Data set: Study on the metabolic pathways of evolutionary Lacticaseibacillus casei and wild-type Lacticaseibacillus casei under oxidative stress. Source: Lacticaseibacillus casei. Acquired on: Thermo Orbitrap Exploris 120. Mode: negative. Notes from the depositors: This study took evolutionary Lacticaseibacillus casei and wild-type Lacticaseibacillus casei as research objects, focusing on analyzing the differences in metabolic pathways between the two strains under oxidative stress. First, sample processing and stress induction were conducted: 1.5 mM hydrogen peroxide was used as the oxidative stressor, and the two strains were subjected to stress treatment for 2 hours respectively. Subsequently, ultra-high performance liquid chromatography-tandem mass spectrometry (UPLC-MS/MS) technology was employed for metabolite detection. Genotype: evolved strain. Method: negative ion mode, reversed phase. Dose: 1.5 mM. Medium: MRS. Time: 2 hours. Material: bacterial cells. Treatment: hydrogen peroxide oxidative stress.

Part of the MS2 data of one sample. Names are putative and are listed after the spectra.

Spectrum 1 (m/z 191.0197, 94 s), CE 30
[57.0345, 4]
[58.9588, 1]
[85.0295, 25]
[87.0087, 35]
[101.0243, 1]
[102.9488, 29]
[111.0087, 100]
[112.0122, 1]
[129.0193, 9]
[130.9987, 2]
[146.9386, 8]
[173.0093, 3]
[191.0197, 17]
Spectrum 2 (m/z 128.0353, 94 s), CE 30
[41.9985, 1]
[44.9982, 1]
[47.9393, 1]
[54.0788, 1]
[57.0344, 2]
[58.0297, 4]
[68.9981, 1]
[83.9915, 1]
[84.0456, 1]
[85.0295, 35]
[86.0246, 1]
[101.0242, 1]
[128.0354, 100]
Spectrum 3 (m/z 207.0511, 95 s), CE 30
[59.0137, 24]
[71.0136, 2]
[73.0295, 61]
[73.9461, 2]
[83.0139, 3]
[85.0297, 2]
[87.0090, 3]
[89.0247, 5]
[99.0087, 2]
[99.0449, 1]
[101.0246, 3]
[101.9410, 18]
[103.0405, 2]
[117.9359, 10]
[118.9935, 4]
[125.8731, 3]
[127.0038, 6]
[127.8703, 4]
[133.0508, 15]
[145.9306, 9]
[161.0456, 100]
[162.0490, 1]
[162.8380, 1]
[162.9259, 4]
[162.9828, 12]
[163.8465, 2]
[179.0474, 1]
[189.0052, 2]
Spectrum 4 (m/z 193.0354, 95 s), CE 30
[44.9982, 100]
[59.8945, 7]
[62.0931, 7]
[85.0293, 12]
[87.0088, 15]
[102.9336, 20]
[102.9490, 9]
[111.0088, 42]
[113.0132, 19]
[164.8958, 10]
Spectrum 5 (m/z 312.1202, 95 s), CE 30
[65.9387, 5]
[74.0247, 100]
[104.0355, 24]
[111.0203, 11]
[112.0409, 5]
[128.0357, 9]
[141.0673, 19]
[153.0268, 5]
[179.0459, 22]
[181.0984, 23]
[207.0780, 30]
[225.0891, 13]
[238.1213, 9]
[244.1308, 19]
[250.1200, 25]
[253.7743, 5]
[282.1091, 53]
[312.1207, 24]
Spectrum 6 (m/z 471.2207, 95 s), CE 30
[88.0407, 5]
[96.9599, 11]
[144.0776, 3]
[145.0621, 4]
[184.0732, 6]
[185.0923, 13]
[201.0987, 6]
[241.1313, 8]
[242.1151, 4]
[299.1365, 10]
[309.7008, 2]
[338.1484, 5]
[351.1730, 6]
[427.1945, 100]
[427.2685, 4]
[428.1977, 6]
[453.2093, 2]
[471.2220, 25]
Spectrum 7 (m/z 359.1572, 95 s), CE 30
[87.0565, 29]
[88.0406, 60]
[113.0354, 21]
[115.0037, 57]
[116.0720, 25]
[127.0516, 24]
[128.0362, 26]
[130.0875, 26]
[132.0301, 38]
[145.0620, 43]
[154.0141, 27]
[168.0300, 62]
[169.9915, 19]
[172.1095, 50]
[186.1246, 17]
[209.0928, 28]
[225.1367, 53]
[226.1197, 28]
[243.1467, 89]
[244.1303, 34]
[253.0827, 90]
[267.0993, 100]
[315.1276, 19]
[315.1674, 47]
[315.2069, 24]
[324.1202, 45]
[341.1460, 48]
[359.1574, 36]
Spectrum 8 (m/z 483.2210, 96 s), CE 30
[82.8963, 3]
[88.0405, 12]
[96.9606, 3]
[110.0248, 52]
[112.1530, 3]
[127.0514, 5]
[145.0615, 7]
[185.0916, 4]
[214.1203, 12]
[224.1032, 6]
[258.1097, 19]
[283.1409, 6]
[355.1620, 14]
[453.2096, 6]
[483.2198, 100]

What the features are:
1 (191.0197): [M-H]- of Citric acid (C6H8O7); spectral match. O=C(O)CC(O)(CC(=O)O)C(=O)O.
Peaks:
  m/z 57.0345 C3H5O-
  m/z 85.0295 C4H5O2-
  m/z 87.0087 C3H3O3-
  m/z 111.0087 C5H3O3- (loss of CH4O4)
  m/z 129.0193 C5H5O4- (loss of CH2O3)
  m/z 173.0093 C6H5O6- (loss of H2O)
  m/z 191.0197 C6H7O7- (precursor)
2 (128.0353): Composition C5H6NO3-; not identified further. May be an in-source fragment.
Peaks:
  m/z 57.0344 C3H5O- (loss of C2HNO2)
  m/z 58.0297 C2H4NO- (loss of C3H2O2)
  m/z 85.0295 C4H5O2- (loss of HNCO)
  m/z 128.0354 C5H6NO3- (precursor)
3 (207.0511): Composition C7H11O7-; not identified further.
Peaks:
  m/z 59.0137 C2H3O2-
  m/z 73.0295 C3H5O2-
  m/z 89.0247 C3H5O3-
  m/z 127.0038 C5H3O4- (loss of C2H8O3)
  m/z 133.0508 C5H9O4- (loss of C2H2O3)
  m/z 161.0456 C6H9O5- (loss of CH2O2)
4 (193.0354): Composition C6H9O7-; not identified further.
Peaks:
  m/z 44.9982 CHO2-
  m/z 85.0293 C4H5O2-
  m/z 87.0088 C3H3O3-
  m/z 111.0088 C5H3O3- (loss of CH6O4)
5 (312.1202): Likely formula C13H19N3O6 ([M-H]-, ion C13H18N3O6-).
Peaks:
  m/z 74.0247 C2H4NO2-
  m/z 104.0355 C3H6NO3-
  m/z 111.0203 C4H3N2O2-
  m/z 112.0409 C5H6NO2-
  m/z 128.0357 C5H6NO3-
  m/z 141.0673 C6H9N2O2-
  m/z 179.0459 C8H7N2O3-
  m/z 181.0984 C9H13N2O2-
  m/z 207.0780 C10H11N2O3-
  m/z 225.0891 C10H13N2O4- (loss of C3H5NO2)
  m/z 250.1200 C12H16N3O3- (loss of CH2O3)
  m/z 282.1091 C12H16N3O5- (loss of CH2O)
  m/z 312.1207 C13H18N3O6- (precursor)
Chance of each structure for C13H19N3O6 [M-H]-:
  14% O=C1CCC(C(=O)N2CCCC2C(=O)NC(CO)C(=O)O)N1 (in silico)
  6% O=C(CCC1NC(=O)C2CCCN2C1=O)NC(CO)C(=O)O (in silico)
  80% other
6 (471.2207): Composition C19H31N6O8-; not identified further.
Peaks:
  m/z 88.0407 C3H6NO2-
  m/z 145.0621 C5H9N2O3-
  m/z 184.0732 C7H10N3O3-
  m/z 185.0923 C8H13N2O3-
  m/z 201.0987 C7H13N4O3-
  m/z 241.1313 C10H17N4O3-
  m/z 299.1365 C12H19N4O5-
  m/z 427.1945 C17H27N6O7- (loss of C2H4O)
  m/z 471.2220 C19H31N6O8- (precursor)
7 (359.1572): Likely formula C14H24N4O7 ([M-H]-, ion C14H23N4O7-).
Peaks:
  m/z 87.0565 C3H7N2O-
  m/z 88.0406 C3H6NO2-
  m/z 113.0354 C4H5N2O2-
  m/z 115.0037 C4H3O4-
  m/z 116.0720 C5H10NO2-
  m/z 127.0516 C5H7N2O2-
  m/z 128.0362 C5H6NO3-
  m/z 130.0875 C6H12NO2-
  m/z 132.0301 C4H6NO4-
  m/z 145.0620 C5H9N2O3-
  m/z 154.0141 C6H4NO4-
  m/z 168.0300 C7H6NO4-
  m/z 172.1095 C7H14N3O2-
  m/z 186.1246 C8H16N3O2-
  m/z 209.0928 C10H13N2O3-
  m/z 226.1197 C10H16N3O3-
  m/z 243.1467 C10H19N4O3-
  m/z 244.1303 C10H18N3O4-
  m/z 253.0827 C11H13N2O5-
  m/z 267.0993 C12H15N2O5- (loss of C2H8N2O2)
  m/z 315.1674 C13H23N4O5- (loss of CO2)
  m/z 324.1202 C14H18N3O6- (loss of H2O + NH3)
  m/z 341.1460 C14H21N4O6- (loss of H2O)
  m/z 359.1574 C14H23N4O7- (precursor)
8 (483.2210): Likely formula C20H32N6O8 ([M-H]-, ion C20H31N6O8-). Class: Polypeptides.
Peaks:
  m/z 88.0405 C3H6NO2-
  m/z 110.0248 C5H4NO2-
  m/z 127.0514 C5H7N2O2-
  m/z 145.0615 C5H9N2O3-
  m/z 214.1203 C9H16N3O3-
  m/z 224.1032 C10H14N3O3-
  m/z 258.1097 C10H16N3O5-
  m/z 355.1620 C15H23N4O6-
  m/z 453.2096 C19H29N6O7- (loss of CH2O)
  m/z 483.2198 C20H31N6O8- (precursor)
